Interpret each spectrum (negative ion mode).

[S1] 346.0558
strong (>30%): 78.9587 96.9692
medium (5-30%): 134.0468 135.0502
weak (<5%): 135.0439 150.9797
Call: C10H14N5O7P, seen as [M-H]-. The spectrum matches adenosine 5'-monophosphate, Nc1ncnc2c1ncn2C1OC(COP(=O)(O)O)C(O)C1O (MSI level 2). Alternative with the same formula: 2'-Deoxyguanosine 5'-monophosphate (Nc1nc(=O)c2ncn(C3CC(O)C(COP(=O)(O)O)O3)c2[nH]1). Belongs to Nucleosides, nucleotides, and analogues / Purine nucleotides. RT 1.6 min. CE 35.
Peak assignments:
  150.9797: C3H4O5P-
  134.0468: C5H4N5-
  96.9692: H2O4P-
  78.9587: O3P-

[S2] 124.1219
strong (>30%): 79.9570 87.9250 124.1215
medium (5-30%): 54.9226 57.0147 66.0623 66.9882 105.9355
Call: No annotation. RT 1.7 min. CE 35.

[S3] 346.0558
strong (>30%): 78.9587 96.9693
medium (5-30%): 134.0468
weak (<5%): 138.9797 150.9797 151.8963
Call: Neutral formula C10H14N5O7P ([M-H]-); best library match adenosine 5'-monophosphate, SMILES Nc1ncnc2c1ncn2C1OC(COP(=O)(O)O)C(O)C1O. Ambiguous: 2'-Deoxyguanosine 5'-monophosphate (Nc1nc(=O)c2ncn(C3CC(O)C(COP(=O)(O)O)O3)c2[nH]1) fits too. (Nucleosides, nucleotides, and analogues / Purine nucleotides). RT 1.7 min. CE 35.
Peak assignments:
  150.9797: C3H4O5P-
  138.9797: C2H4O5P-
  134.0468: C5H4N5-
  96.9693: H2O4P-
  78.9587: O3P-

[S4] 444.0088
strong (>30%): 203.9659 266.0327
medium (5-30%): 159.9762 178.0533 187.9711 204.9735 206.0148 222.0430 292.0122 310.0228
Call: Unassigned. RT 1.8 min. CE 20.

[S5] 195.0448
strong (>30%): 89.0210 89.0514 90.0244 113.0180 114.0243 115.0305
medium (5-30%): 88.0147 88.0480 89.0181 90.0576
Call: Not annotated. RT 1.9 min. CE 20.

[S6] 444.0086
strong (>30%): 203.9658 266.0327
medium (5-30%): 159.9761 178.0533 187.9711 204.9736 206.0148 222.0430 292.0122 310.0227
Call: No annotation. RT 1.9 min. CE 20.

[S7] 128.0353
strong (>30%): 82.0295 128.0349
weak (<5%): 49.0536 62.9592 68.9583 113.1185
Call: Ion formula C5H6NO3-; adduct and structure open. Confidence 1.00. RT 2.1 min. CE 35.
Peak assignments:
  128.0349: precursor
  82.0295: C4H4NO- (loss of CH2O2)

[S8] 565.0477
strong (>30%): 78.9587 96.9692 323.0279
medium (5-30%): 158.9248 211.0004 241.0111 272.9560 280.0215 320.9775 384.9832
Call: Putatively Uridine diphosphate glucose (C15H24N2O17P2, [M-H]-): O=c1nc(O)ccn1C1OC(COP(=O)(O)OP(=O)(O)OC2OC(CO)C(O)C(O)C2O)C(O)C1O Stereochemistry is not determined. Compound class: Pyrimidine nucleotides. RT 2.1 min. CE 35.
Peak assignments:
  384.9832: C9H11N2O11P2-
  323.0279: C9H12N2O9P-
  320.9775: C6H11O11P2-
  280.0215: C8H11NO8P-
  272.9560: C5H7O9P2-
  241.0111: C6H10O8P-
  211.0004: C5H8O7P-
  96.9692: H2O4P-
  78.9587: O3P-

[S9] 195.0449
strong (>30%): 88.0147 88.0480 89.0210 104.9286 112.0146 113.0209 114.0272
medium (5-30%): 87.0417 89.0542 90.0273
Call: No confident match or formula. RT 2.4 min. CE 20.

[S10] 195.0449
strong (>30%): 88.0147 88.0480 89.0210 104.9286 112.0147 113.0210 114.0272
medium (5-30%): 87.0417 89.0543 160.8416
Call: No annotation. RT 2.5 min. CE 20.

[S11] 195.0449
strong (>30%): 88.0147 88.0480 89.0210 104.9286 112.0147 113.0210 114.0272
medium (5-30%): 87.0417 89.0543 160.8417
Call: No annotation. RT 3.4 min. CE 20.

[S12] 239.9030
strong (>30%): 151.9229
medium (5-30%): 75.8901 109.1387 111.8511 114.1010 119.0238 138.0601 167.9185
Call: Unassigned. RT 3.9 min. CE 20.

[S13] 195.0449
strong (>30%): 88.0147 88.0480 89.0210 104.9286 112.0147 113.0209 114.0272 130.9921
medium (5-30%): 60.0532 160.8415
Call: Not annotated. RT 4.1 min. CE 20.

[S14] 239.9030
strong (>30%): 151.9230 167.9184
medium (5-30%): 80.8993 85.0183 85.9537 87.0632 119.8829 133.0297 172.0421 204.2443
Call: No confident match or formula. RT 4.5 min. CE 20.

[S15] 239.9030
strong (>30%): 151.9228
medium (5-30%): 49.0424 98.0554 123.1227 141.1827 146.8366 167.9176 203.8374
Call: No annotation. RT 4.9 min. CE 20.

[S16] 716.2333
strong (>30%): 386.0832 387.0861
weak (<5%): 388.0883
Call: C31H35FN7O12- fits the precursor and fragments; [M-H]- of C31H36FN7O12. Structure not assigned. RT 5.2 min. CE 20.

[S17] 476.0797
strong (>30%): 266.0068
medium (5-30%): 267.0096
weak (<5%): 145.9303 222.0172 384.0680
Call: No confident match or formula. RT 5.3 min. CE 20.

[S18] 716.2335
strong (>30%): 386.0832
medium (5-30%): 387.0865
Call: Unknown. RT 5.3 min. CE 20.

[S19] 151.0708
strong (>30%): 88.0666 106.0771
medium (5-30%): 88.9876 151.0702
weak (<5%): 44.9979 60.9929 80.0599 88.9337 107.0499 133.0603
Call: No annotation. RT 6.1 min. CE 20.

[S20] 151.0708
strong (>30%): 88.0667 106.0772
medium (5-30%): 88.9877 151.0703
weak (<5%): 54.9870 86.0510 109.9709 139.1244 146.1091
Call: Not annotated. RT 7.8 min. CE 20.

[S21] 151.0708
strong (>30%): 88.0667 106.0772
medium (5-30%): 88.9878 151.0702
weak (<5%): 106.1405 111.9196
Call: No confident match or formula. RT 8.2 min. CE 20.

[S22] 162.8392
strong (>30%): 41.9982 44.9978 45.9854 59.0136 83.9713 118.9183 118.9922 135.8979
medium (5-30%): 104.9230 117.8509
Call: Unassigned. RT 8.3 min. CE 35.

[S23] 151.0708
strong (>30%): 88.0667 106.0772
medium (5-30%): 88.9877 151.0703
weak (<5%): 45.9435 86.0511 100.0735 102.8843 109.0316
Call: Not annotated. RT 8.4 min. CE 20.

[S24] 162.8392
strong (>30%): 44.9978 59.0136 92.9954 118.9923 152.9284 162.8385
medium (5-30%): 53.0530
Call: Unknown. RT 8.9 min. CE 35.

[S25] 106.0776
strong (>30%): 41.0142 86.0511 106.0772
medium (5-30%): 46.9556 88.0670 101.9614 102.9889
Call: Unassigned. RT 9.1 min. CE 35.

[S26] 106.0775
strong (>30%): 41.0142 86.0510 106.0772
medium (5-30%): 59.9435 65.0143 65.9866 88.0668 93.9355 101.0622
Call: Unknown. RT 9.2 min. CE 35.

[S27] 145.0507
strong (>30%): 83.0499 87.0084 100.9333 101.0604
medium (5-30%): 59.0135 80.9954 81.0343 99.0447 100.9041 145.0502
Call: Ion formula C6H9O4-; adduct and structure open. Confidence 1.00. RT 9.4 min. CE 20.
Peak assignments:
  145.0502: precursor
  101.0604: C5H9O2- (loss of CO2)
  99.0447: C5H7O2- (loss of CH2O2)
  87.0084: C3H3O3- (loss of C3H6O)
  83.0499: C5H7O- (loss of CH2O3)
  81.0343: C5H5O- (loss of CH2O2 + H2O)
  59.0135: C2H3O2- (loss of C4H6O2)

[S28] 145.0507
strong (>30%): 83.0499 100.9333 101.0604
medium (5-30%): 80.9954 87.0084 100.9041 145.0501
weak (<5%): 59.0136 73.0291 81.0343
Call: Ion formula C6H9O4-; adduct and structure open. Confidence 1.00. RT 9.6 min. CE 20.
Peak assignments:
  145.0501: precursor
  101.0604: C5H9O2- (loss of CO2)
  87.0084: C3H3O3- (loss of C3H6O)
  83.0499: C5H7O- (loss of CH2O3)
  81.0343: C5H5O- (loss of CH2O2 + H2O)
  59.0136: C2H3O2- (loss of C4H6O2)

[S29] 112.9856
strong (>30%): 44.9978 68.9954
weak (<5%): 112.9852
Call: Ion formula C2F3O2-; adduct and structure open. Likely class: Carboxylic acids and derivatives. Possibly formed in the source. Confidence 0.98. RT 10.0 min. CE 20.
Peak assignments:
  112.9852: precursor
  68.9954: CF3- (loss of CO2)

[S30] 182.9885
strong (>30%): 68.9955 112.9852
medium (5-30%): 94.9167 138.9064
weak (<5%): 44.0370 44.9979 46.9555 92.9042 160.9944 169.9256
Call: Ion formula C3HF6O2-; adduct and structure open. Likely class: Organooxygen compounds. Confidence 0.92. RT 10.0 min. CE 20.
Peak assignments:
  112.9852: C2F3O2- (loss of CHF3)
  68.9955: CF3-

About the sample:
Species: Homo sapiens
MS platform: Thermo Orbitrap Fusion Lumos Tribrid
Preparation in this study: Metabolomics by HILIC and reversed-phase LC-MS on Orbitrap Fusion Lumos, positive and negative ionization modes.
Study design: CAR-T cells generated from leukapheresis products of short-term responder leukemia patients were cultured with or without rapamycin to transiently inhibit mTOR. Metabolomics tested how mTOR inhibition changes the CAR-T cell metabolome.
This injection: method: reversed-phase negative mode; health: leukemia, short-term responder to CD19 CAR T therapy; treatment: rapamycin (mTOR inhibitor); material: CAR-T cells
Dataset: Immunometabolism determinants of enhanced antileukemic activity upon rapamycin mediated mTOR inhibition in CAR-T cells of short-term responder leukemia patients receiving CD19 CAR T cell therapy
